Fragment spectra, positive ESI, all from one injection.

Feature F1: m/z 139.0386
139.0389 100 precursor
121.1009 4
121.0282 3 C7H5O2+ loss of H2O
112.0471 3
111.0439 75 C6H7O2+ loss of CO
98.9613 8
97.0646 4
93.0697 10
93.0334 38 C6H5O+ loss of CH2O2
83.0853 4
83.0601 3
83.0490 10 C5H7O+ loss of C2O2
81.0697 4
69.0697 8
65.0386 28 C5H5+ loss of C2H2O3
56.9649 7
Annotation?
Ion formula C7H7O3+; adduct and structure open. May be an in-source fragment. Retention time: 9.9 min.

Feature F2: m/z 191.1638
150.0268 5
149.9307 5
149.0232 10
135.1167 9
108.9040 7
101.0596 18 C5H9O2+ loss of C5H14O
73.0647 16 C4H9O+ loss of C6H14O2
59.0493 100 C3H7O+ loss of C7H16O2
57.0701 18 C4H9+ loss of C6H14O3
What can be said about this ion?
Likely formula C10H22O3 ([M+H]+, ion C10H23O3+). Likely class: Organooxygen compounds. Retention time: 10.0 min.
Possible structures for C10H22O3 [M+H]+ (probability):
  1-(1-butoxypropan-2-yloxy)propan-2-ol, CCCCOCC(C)OCC(C)O: 17%
  3-(3-butoxypropoxy)propan-1-ol, CCCCOCCCOCCCO (in silico): 3%
  not listed: 80%

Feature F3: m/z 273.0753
245.0806 4 C14H13O4+ loss of CO
163.0386 11 C9H7O3+ loss of C6H6O2
139.0388 27 C7H7O3+ loss of C8H6O2
137.0595 100 C8H9O2+ loss of C7H4O3
137.0239 5 C7H5O3+ loss of C8H8O2
135.0438 49 C8H7O2+ loss of C7H6O3
123.0439 14 C7H7O2+ loss of C8H6O3
111.0438 13 C6H7O2+ loss of C9H6O3
107.0490 26 C7H7O+ loss of C8H6O4
Which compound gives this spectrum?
Ion formula C15H13O5+; adduct and structure open. May be an in-source fragment. Retention time: 10.0 min.

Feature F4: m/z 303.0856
303.0857 25 precursor
285.0751 24 C16H13O5+ loss of H2O
275.0909 12 C15H15O5+ loss of CO
257.0814 5 C15H13O4+ loss of CH2O2
177.0543 7 C10H9O3+ loss of C6H6O3
169.0492 34 C8H9O4+ loss of C8H6O2
165.0549 6 C9H9O3+ loss of C7H6O3
163.0387 82 C9H7O3+ loss of C7H8O3
153.0544 45 C8H9O3+ loss of C8H6O3
151.0388 6 C8H7O3+ loss of C8H8O3
147.0441 10 C9H7O2+ loss of C7H8O4
141.0546 6 C7H9O3+ loss of C9H6O3
139.0393 8 C7H7O3+ loss of C9H8O3
137.0596 20 C8H9O2+ loss of C8H6O4
137.0231 19 C7H5O3+ loss of C9H10O3
135.0438 100 C8H7O2+ loss of C8H8O4
123.0439 5 C7H7O2+ loss of C9H8O4
111.0441 6 C6H7O2+ loss of C10H8O4
109.1012 6
109.0284 6 C6H5O2+ loss of C10H10O4
107.0491 13 C7H7O+ loss of C9H8O5
What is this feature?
Ion formula C16H15O6+; adduct and structure open. Retention time: 10.0 min.

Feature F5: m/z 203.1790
203.1792 100 precursor
175.1480 8 C13H19+ loss of C2H4
163.0383 6
161.1323 25 C12H17+ loss of C3H6
148.1198 7
147.1167 85 C11H15+ loss of C4H8
139.1117 12
133.1010 45 C10H13+ loss of C5H10
123.1167 12 C9H15+ loss of C6H8
121.1011 23 C9H13+ loss of C6H10
119.0854 49 C9H11+ loss of C6H12
109.1011 26 C8H13+ loss of C7H10
107.0854 17 C8H11+ loss of C7H12
105.0698 55 C8H9+ loss of C7H14
97.1009 7 C7H13+ loss of C8H10
95.0854 31 C7H11+ loss of C8H12
93.0697 12 C7H9+ loss of C8H14
91.0541 7 C7H7+ loss of C8H16
81.0698 33 C6H9+ loss of C9H14
69.0697 6 C5H9+ loss of C10H14
67.0541 6 C5H7+ loss of C10H16
55.0543 6 C4H7+ loss of C11H16
Which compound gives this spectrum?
Ion formula C15H23+; adduct and structure open. Retention time: 10.0 min.

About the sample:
Listed for the study as a whole: Bacteria, Fungi
Acquired on: Q Exactive Plus
Sample: material: wood shavings extract; extract: 50% methanol soak; method: reverse phase LC-MS/MS, Q Exactive Plus
Study: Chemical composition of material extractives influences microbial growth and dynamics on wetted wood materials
Keywords: metabolomics, built environment, wood
